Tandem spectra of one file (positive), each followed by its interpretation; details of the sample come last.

Spectrum(spectrum=1, selectedIonMz=242.2843, charge="1+", mz_values=[41.038, 43.054, 57.070, 58.072, 58.911, 71.084, 85.100, 114.957], intensity_values=[9, 29, 100, 14, 3, 25, 19, 16], annotation=["C3H5+", "C3H7+ (loss of C13H29N)", "C4H9+ (loss of C12H27N)", "", "", "C5H11+ (loss of C11H25N)", "C6H13+ (loss of C10H23N)", ""])
ID: Composition C16H36N+; not identified further. Likely class: Organonitrogen compounds. (p = 1.00). Retention 5.1 min.

Spectrum(spectrum=2, selectedIonMz=242.2843, charge="1+", mz_values=[43.054, 57.069, 71.085, 86.017, 116.986, 131.948, 135.114, 242.285], intensity_values=[50, 100, 68, 8, 4, 24, 18, 10], annotation=["C3H7+ (loss of C13H29N)", "C4H9+ (loss of C12H27N)", "C5H11+ (loss of C11H25N)", "", "", "", "", "precursor"])
ID: Composition C16H36N+; not identified further. (p = 1.00). Retention 5.1 min.

Spectrum(spectrum=3, selectedIonMz=601.2987, charge="1+", mz_values=[55.054, 83.049, 89.060, 139.036, 176.991, 243.194, 265.178, 265.260, 266.181, 271.188, 275.202, 291.123, 304.950, 311.183, 501.247, 502.249, 601.297], intensity_values=[7, 30, 2, 3, 3, 5, 100, 2, 4, 4, 2, 19, 2, 7, 33, 3, 36], annotation=["C4H7+", "C5H7O+", "", "", "", "C14H27O3+", "", "", "", "", "", "C16H19O5+", "", "", "", "", "precursor"])
ID: Ion C31H46NaO10+, likely [M+Na]+ of C31H46O10; structure open. (p = 0.92). Retention 5.1 min.
Possible structures for C31H46O10 [M+Na]+ (probability): CC=C(C)C(=O)OC(c1cc(OC)c2c(c1)OCO2)C(C)OC(=O)C(C)(O)C(C)OC(=O)CCCCCCCCC (in silico) (22%) | other (78%)

Spectrum(spectrum=4, selectedIonMz=242.2843, charge="1+", mz_values=[57.070, 71.085, 138.943, 155.180, 242.285], intensity_values=[23, 18, 1, 6, 100], annotation=["C4H9+ (loss of C12H27N)", "C5H11+ (loss of C11H25N)", "", "", "precursor"])
ID: Composition C16H36N+; not identified further. Likely class: Organonitrogen compounds. (p = 1.00). Retention 5.4 min.

Spectrum(spectrum=5, selectedIonMz=242.2843, charge="1+", mz_values=[43.054, 57.070, 69.069, 70.939, 71.085, 97.880, 99.117, 134.105, 242.285], intensity_values=[12, 20, 3, 2, 17, 1, 4, 1, 100], annotation=["C3H7+ (loss of C13H29N)", "C4H9+ (loss of C12H27N)", "C5H9+ (loss of C11H27N)", "", "C5H11+ (loss of C11H25N)", "", "C7H15+ (loss of C9H21N)", "", "precursor"])
ID: Composition C16H36N+; not identified further. Likely class: Organonitrogen compounds. (p = 1.00). Retention 4.8 min.

Spectrum(spectrum=6, selectedIonMz=242.2843, charge="1+", mz_values=[41.038, 43.054, 57.070, 71.086, 85.101, 95.085, 95.113, 172.862], intensity_values=[35, 100, 76, 45, 50, 31, 4, 19], annotation=["C3H5+", "C3H7+ (loss of C13H29N)", "C4H9+ (loss of C12H27N)", "C5H11+ (loss of C11H25N)", "C6H13+ (loss of C10H23N)", "", "", ""])
ID: Composition C16H36N+; not identified further. (p = 1.00). Retention 5.2 min.

Spectrum(spectrum=7, selectedIonMz=242.2843, charge="1+", mz_values=[43.054, 57.070, 57.084, 69.069, 71.085, 242.285], intensity_values=[61, 100, 13, 29, 34, 44], annotation=["C3H7+ (loss of C13H29N)", "C4H9+ (loss of C12H27N)", "", "C5H9+ (loss of C11H27N)", "C5H11+ (loss of C11H25N)", "precursor"])
ID: Composition C16H36N+; not identified further. Likely class: Organonitrogen compounds. (p = 1.00). Retention 5.2 min.

Spectrum(spectrum=8, selectedIonMz=315.2532, charge="1+", mz_values=[55.054, 57.071, 69.069, 81.070, 83.085, 95.086, 109.102, 121.102, 123.117, 133.101, 135.117, 137.097, 149.131, 169.122, 181.194, 205.195, 215.179, 223.206, 233.190, 233.971, 251.201, 255.232, 283.228, 283.291, 284.231], intensity_values=[2, 2, 3, 2, 4, 4, 5, 5, 6, 3, 2, 2, 3, 3, 3, 13, 7, 25, 2, 2, 11, 8, 100, 3, 6], annotation=["", "", "", "", "", "", "C8H13+", "C9H13+ (loss of C9H22O4)", "C9H15+ (loss of C9H20O4)", "", "", "", "", "", "", "C15H25+ (loss of C3H10O4)", "C16H23+ (loss of C2H12O4)", "C15H27O+ (loss of C3H8O3)", "", "", "C16H27O2+ (loss of C2H8O2)", "C16H31O2+ (loss of C2H4O2)", "C17H31O3+ (loss of CH4O)", "", ""])
ID: Ion C18H35O4+, likely [M+H]+ of C18H34O4; structure open. Likely class: Fatty Acyls. (p = 0.98). Retention 4.9 min.
Possible structures for C18H34O4 [M+H]+ (probability): Dimethyl hexadecanedioate, COC(=O)CCCCCCCCCCCCCCC(=O)OC (48%) | other (52%)

Spectrum(spectrum=9, selectedIonMz=242.2843, charge="1+", mz_values=[43.054, 55.054, 57.070, 71.085, 113.132, 160.950, 187.055, 242.285], intensity_values=[13, 4, 11, 19, 5, 4, 1, 100], annotation=["C3H7+ (loss of C13H29N)", "C4H7+ (loss of C12H29N)", "C4H9+ (loss of C12H27N)", "C5H11+ (loss of C11H25N)", "C8H17+ (loss of C8H19N)", "", "", "precursor"])
ID: Composition C16H36N+; not identified further. (p = 1.00). Retention 4.9 min.

Spectrum(spectrum=10, selectedIonMz=242.2843, charge="1+", mz_values=[42.033, 57.070, 71.085, 85.101, 242.284], intensity_values=[3, 21, 13, 6, 100], annotation=["", "C4H9+ (loss of C12H27N)", "C5H11+ (loss of C11H25N)", "C6H13+ (loss of C10H23N)", "precursor"])
ID: Composition C16H36N+; not identified further. (p = 1.00). Retention 5.2 min.

Spectrum(spectrum=11, selectedIonMz=242.2843, charge="1+", mz_values=[41.038, 43.054, 57.070], intensity_values=[32, 100, 23], annotation=["C3H5+", "C3H7+ (loss of C13H29N)", "C4H9+ (loss of C12H27N)"])
ID: Composition C16H36N+; not identified further. (p = 1.00). Retention 5.1 min.

Spectrum(spectrum=12, selectedIonMz=315.2532, charge="1+", mz_values=[41.038, 43.054, 45.033, 55.017, 55.054, 57.032, 57.070, 59.049, 67.054, 67.092, 69.070, 73.065, 77.038, 79.054, 81.070, 82.073, 83.085, 85.101, 91.054, 93.070, 93.116, 95.085, 97.065, 97.099, 107.086, 109.100, 111.080, 121.101, 123.117, 131.083, 139.111, 164.871], intensity_values=[13, 32, 5, 8, 100, 6, 28, 10, 54, 2, 76, 16, 4, 30, 37, 4, 35, 8, 11, 55, 2, 29, 16, 3, 18, 12, 7, 14, 8, 7, 2, 6], annotation=["", "", "", "C3H3O+", "C4H7+", "", "C4H9+", "C3H7O+", "C5H7+", "", "C5H9+", "C4H9O+", "C6H5+", "C6H7+", "C6H9+", "", "C6H11+", "", "C7H7+", "C7H9+", "", "C7H11+", "C6H9O+", "", "", "", "", "C9H13+ (loss of C9H22O4)", "", "", "", ""])
ID: C18H34O4, [M+H]+: Dibutyl sebacate or an isomer (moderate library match). CCCCOC(=O)CCCCCCCCC(=O)OCCCC. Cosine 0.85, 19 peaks. Retention 4.9 min.

Spectrum(spectrum=13, selectedIonMz=242.2843, charge="1+", mz_values=[43.054, 43.067, 57.069, 58.073, 71.085, 71.959, 85.101, 114.959, 242.286], intensity_values=[14, 3, 100, 2, 25, 2, 6, 4, 22], annotation=["C3H7+ (loss of C13H29N)", "", "C4H9+ (loss of C12H27N)", "", "C5H11+ (loss of C11H25N)", "", "C6H13+ (loss of C10H23N)", "", "precursor"])
ID: Composition C16H36N+; not identified further. Likely class: Organonitrogen compounds. (p = 1.00). Retention 5.0 min.

Spectrum(spectrum=14, selectedIonMz=315.2532, charge="1+", mz_values=[57.070, 67.054, 69.070, 71.085, 81.070, 83.050, 83.085, 84.090, 93.069, 95.085, 97.065, 97.101, 101.096, 107.086, 109.101, 111.116, 115.114, 117.071, 119.085, 121.101, 123.117, 125.096, 133.101, 135.117, 137.096, 139.112, 149.133, 153.127, 163.148, 167.142, 187.144, 199.112, 205.194, 223.204, 251.201, 255.230], intensity_values=[34, 30, 18, 38, 46, 11, 50, 11, 28, 69, 26, 60, 11, 42, 76, 26, 12, 11, 29, 49, 31, 21, 26, 93, 11, 26, 100, 20, 38, 12, 11, 20, 65, 29, 36, 21], annotation=["C4H9+", "C5H7+", "C5H9+", "C5H11+", "C6H9+", "C5H7O+", "C6H11+", "", "C7H9+", "C7H11+", "C6H9O+", "C7H13+", "", "C8H11+", "C8H13+", "C8H15+", "", "", "", "C9H13+ (loss of C9H22O4)", "C9H15+ (loss of C9H20O4)", "C8H13O+ (loss of C10H22O3)", "", "C10H15+ (loss of C8H20O4)", "", "C9H15O+ (loss of C9H20O3)", "C11H17+ (loss of C7H18O4)", "C10H17O+ (loss of C8H18O3)", "C12H19+ (loss of C6H16O4)", "C11H19O+ (loss of C7H16O3)", "", "", "C15H25+ (loss of C3H10O4)", "C15H27O+ (loss of C3H8O3)", "", ""])
ID: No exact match. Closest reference: MG 18:1 ([M+H]+ 357.2999), shifted by -42.0470 (-C3H6). Formula C18H34O4, [M+H]+. Reads as C3H6 fewer (shorter chain). The link is tentative. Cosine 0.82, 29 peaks. Retention 4.8 min.

Spectrum(spectrum=15, selectedIonMz=242.2843, charge="1+", mz_values=[41.038, 41.068, 43.053, 43.930, 57.070, 120.163], intensity_values=[100, 3, 13, 12, 50, 7], annotation=["C3H5+", "", "C3H7+ (loss of C13H29N)", "", "C4H9+ (loss of C12H27N)", ""])
ID: Composition C16H36N+; not identified further. (p = 1.00). Retention 5.1 min.

Spectrum(spectrum=16, selectedIonMz=242.2843, charge="1+", mz_values=[43.054, 57.070, 71.086, 85.101, 85.120, 242.286], intensity_values=[47, 100, 41, 16, 3, 7], annotation=["C3H7+ (loss of C13H29N)", "C4H9+ (loss of C12H27N)", "C5H11+ (loss of C11H25N)", "C6H13+ (loss of C10H23N)", "", "precursor"])
ID: Composition C16H36N+; not identified further. (p = 1.00). Retention 5.4 min.

Spectrum(spectrum=17, selectedIonMz=242.2843, charge="1+", mz_values=[41.039, 43.054, 56.942, 57.070], intensity_values=[12, 100, 12, 59], annotation=["C3H5+", "C3H7+ (loss of C13H29N)", "", "C4H9+ (loss of C12H27N)"])
ID: Composition C16H36N+; not identified further. (p = 1.00). Retention 4.9 min.

Spectrum(spectrum=18, selectedIonMz=242.2843, charge="1+", mz_values=[41.037, 43.055, 57.070, 67.053, 69.070, 69.086, 71.087, 85.101, 242.282], intensity_values=[7, 100, 97, 4, 24, 4, 46, 29, 6], annotation=["C3H5+", "C3H7+ (loss of C13H29N)", "C4H9+ (loss of C12H27N)", "", "C5H9+ (loss of C11H27N)", "", "", "C6H13+ (loss of C10H23N)", "precursor"])
ID: Composition C16H36N+; not identified further. Likely class: Organonitrogen compounds. (p = 1.00). Retention 4.9 min.

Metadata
Source: Thapsia garganica
Preparation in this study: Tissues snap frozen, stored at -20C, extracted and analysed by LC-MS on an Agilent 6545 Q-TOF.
Title: Thapsia Chemical Defense
